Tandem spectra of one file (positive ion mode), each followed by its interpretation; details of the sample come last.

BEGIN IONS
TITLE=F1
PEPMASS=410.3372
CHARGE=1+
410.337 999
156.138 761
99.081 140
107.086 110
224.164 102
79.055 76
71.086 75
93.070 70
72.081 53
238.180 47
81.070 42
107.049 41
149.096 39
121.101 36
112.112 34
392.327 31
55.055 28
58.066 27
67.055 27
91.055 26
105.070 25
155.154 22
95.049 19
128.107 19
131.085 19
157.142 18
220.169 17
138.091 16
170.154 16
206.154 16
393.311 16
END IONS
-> Ion C23H44N3O3+, likely [M+H]+ of C23H43N3O3; structure open. CE 27.5.

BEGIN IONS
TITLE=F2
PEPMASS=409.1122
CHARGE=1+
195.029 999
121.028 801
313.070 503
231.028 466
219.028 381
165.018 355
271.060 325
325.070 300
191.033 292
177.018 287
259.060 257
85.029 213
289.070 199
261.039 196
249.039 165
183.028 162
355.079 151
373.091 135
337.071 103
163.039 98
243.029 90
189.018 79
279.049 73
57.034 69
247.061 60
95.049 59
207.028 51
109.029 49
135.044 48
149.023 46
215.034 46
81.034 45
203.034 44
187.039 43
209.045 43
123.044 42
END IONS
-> Peaks explained: 313.070 C17H13O6+, 231.028 C12H7O5+, 219.028 C11H7O5+, 195.029 C9H7O5+, 165.018 C8H5O4+, 121.028 C7H5O2+. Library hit: 1,5-anhydro-1-[2,4,6-trihydroxy-3-(4-hydroxybenzoyl)phenyl]-d-glucitol; C19H20O10; [M+H]+; c1cc(O)ccc1C(=O)c1c(O)cc(O)c(C2OC(CO)C(O)C(O)C2O)c1O. CE 27.5.

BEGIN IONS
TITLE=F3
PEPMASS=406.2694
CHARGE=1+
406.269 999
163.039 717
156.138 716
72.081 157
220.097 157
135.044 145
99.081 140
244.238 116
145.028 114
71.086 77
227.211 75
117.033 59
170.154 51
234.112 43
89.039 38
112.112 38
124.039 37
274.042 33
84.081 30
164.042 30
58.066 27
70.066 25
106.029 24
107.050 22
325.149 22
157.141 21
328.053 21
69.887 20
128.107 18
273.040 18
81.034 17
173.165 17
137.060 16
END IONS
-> Ion C22H36N3O4+, likely [M+H]+ of C22H35N3O4; structure open. CE 27.5.

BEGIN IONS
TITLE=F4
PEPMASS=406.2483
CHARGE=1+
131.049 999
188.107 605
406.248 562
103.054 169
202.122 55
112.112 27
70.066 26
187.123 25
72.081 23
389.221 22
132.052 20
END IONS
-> Ion C25H32N3O2+, likely [M+H]+ of C25H31N3O2; structure open. CE 27.5.
Chance of each structure for C25H31N3O2 [M+H]+: 0.26 Maytenine, O=C(C=Cc1ccccc1)NCCCCNCCCNC(=O)C=Cc1ccccc1; 0.07 NCCCCN(CCCNC(=O)C=Cc1ccccc1)C(=O)C=Cc1ccccc1 (in silico); 0.67 something else

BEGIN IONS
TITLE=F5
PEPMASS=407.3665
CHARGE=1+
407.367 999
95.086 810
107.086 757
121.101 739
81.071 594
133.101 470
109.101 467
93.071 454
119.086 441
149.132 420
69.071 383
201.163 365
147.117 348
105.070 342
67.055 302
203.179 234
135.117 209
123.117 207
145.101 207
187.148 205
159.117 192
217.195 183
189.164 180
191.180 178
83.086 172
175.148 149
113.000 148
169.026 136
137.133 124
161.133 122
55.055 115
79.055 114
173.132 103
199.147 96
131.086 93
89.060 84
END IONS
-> Assigned ions: 121.101 C9H13+, 107.086 C8H11+, 95.086 C7H11+. The ion is C30H47+. CE 27.5.

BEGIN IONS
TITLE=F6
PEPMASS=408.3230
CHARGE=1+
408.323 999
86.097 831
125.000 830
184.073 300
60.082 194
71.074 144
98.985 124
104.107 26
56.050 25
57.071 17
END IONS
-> Level 2: Miltefosine | C21H47NO4P | [M]+ | CCCCCCCCCCCCCCCCOP(=O)(O)OCC[N+](C)(C)C Chain, branch and double-bond positions are not determined. CE 27.5.

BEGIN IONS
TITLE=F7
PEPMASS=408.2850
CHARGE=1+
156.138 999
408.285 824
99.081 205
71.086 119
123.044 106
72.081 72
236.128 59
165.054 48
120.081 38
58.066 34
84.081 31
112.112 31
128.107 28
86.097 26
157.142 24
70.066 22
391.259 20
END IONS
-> Peaks explained: 156.138 C9H18NO+, 99.081 C6H11O+, 71.086 C5H11+. Ion C22H38N3O4+, likely [M+H]+ of C22H37N3O4; structure open. Class: Phenols. CE 27.5.
Chance of each structure for C22H37N3O4 [M+H]+: 0.18 CCCCCC(=O)NCCCNCCCCNC(=O)CCc1ccc(O)c(O)c1 (in silico); 0.82 something else

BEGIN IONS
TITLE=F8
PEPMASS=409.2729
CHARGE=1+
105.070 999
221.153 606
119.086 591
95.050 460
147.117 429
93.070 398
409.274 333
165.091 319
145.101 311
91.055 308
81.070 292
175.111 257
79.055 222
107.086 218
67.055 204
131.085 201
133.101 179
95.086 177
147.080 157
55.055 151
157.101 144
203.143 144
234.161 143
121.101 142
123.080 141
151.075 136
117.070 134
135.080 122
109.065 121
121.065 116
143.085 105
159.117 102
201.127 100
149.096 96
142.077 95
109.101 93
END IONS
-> The ion is C27H37O3+. CE 27.5.

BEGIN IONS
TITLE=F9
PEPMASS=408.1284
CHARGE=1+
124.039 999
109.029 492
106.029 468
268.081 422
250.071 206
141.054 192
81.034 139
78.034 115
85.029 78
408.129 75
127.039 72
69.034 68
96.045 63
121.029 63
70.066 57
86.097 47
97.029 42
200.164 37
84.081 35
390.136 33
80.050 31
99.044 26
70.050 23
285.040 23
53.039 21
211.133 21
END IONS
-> Fragment formulas: 124.039 C6H6NO2+, 109.029 C6H5O2+, 106.029 C6H4NO+. Ion C19H22NO9+, likely [M+H]+ of C19H21NO9; structure open. CE 27.5.
Chance of each structure for C19H21NO9 [M+H]+: 0.10 COc1cc(O)ccc1OC1OC(COC(=O)c2cccnc2)C(O)C(O)C1O (in silico); 0.04 COc1cc(OC2OC(COC(=O)c3cccnc3)C(O)C(O)C2O)ccc1O (in silico); 0.86 something else

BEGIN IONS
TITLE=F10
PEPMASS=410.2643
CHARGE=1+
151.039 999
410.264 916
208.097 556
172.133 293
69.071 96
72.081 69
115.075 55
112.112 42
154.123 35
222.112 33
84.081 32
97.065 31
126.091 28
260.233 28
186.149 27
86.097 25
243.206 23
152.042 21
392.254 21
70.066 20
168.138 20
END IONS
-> Ion C21H36N3O5+, likely [M+H]+ of C21H35N3O5; structure open. CE 27.5.

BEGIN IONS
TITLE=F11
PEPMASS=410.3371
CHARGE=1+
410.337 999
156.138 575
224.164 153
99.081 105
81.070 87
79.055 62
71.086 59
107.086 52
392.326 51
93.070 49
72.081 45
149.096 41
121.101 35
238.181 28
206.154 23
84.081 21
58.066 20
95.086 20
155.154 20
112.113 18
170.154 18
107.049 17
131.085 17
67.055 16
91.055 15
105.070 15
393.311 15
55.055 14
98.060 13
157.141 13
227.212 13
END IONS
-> Ion C23H44N3O3+, likely [M+H]+ of C23H43N3O3; structure open. CE 27.5.

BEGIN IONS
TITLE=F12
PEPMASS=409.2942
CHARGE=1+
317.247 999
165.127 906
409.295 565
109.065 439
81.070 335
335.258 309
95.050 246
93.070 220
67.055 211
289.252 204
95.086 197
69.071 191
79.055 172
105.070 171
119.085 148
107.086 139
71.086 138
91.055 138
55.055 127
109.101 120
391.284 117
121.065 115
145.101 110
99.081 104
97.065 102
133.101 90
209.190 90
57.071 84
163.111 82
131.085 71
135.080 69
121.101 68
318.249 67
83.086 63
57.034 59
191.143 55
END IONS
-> Ion C24H41O5+, likely [M+H]+ of C24H40O5; structure open. CE 27.5.

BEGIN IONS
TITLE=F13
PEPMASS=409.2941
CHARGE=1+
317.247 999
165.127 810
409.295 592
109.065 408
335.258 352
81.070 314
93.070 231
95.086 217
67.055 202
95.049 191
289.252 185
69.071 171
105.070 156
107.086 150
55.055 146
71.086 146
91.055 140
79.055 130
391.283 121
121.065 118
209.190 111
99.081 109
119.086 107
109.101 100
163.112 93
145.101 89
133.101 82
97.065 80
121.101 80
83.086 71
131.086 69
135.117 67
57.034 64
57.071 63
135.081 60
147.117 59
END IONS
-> Fragment formulas: 317.247 C21H33O2+, 165.127 C11H17O+, 109.065 C7H9O+. Ion C24H41O5+, likely [M+H]+ of C24H40O5; structure open. CE 27.5.

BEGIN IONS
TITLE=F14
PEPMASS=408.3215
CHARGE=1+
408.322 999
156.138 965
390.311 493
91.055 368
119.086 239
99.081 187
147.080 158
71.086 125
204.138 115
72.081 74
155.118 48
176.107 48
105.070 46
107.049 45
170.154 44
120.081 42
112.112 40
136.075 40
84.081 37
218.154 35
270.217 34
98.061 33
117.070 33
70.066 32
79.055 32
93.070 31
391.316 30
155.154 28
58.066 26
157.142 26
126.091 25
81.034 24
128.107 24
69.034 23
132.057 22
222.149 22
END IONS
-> Peaks explained: 390.311 C23H40N3O2+, 156.138 C9H18NO+, 147.080 C10H11O+, 119.086 C9H11+, 99.081 C6H11O+, 91.055 C7H7+. Ion C23H42N3O3+, likely [M+H]+ of C23H41N3O3; structure open. CE 27.5.

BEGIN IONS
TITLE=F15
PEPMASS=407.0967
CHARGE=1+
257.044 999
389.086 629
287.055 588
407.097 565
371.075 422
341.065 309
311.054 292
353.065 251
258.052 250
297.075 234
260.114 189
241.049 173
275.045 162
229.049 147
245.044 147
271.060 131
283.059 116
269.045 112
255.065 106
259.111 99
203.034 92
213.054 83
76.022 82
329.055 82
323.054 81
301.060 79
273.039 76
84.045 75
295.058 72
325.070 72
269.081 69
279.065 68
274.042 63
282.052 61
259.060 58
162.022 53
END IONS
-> Ion C19H19O10+, likely [M+H]+ of C19H18O10; structure open. Class: Benzopyrans. CE 27.5.

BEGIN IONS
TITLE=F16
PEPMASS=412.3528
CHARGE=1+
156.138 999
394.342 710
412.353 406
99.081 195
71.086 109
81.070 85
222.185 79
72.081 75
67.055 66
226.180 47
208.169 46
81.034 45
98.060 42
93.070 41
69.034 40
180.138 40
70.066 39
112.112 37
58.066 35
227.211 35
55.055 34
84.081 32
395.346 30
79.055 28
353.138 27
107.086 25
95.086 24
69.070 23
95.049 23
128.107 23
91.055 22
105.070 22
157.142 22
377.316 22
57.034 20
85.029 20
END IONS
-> The ion is C23H46N3O3+. CE 27.5.

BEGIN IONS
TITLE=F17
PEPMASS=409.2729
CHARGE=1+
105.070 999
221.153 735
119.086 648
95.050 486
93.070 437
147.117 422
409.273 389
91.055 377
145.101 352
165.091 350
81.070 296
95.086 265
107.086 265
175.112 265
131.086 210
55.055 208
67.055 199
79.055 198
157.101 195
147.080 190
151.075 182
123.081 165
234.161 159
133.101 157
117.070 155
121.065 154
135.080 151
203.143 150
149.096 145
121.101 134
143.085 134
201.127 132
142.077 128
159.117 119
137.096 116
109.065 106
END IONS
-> The ion is C27H37O3+. CE 27.5.

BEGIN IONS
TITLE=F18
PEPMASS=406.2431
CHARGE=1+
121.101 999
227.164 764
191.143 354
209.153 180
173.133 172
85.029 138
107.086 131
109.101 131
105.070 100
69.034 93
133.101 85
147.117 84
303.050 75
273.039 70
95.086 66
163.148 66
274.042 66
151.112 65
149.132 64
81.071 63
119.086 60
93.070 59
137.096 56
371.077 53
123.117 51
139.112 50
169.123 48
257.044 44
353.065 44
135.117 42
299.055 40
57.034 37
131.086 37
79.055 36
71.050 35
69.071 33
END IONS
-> Peaks explained: 227.164 C13H23O3+, 209.153 C13H21O2+, 191.143 C13H19O+, 121.101 C9H13+. Ion C19H36NO8+, likely [M+NH4]+ of C19H32O8; structure open. CE 27.5.

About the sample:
Organism listed for the study: Bombax ceiba
Mass spectrometer: Q Exactive
Title: Reference metabolome of Bombax ceiba, several tissues, redundant spectra removed
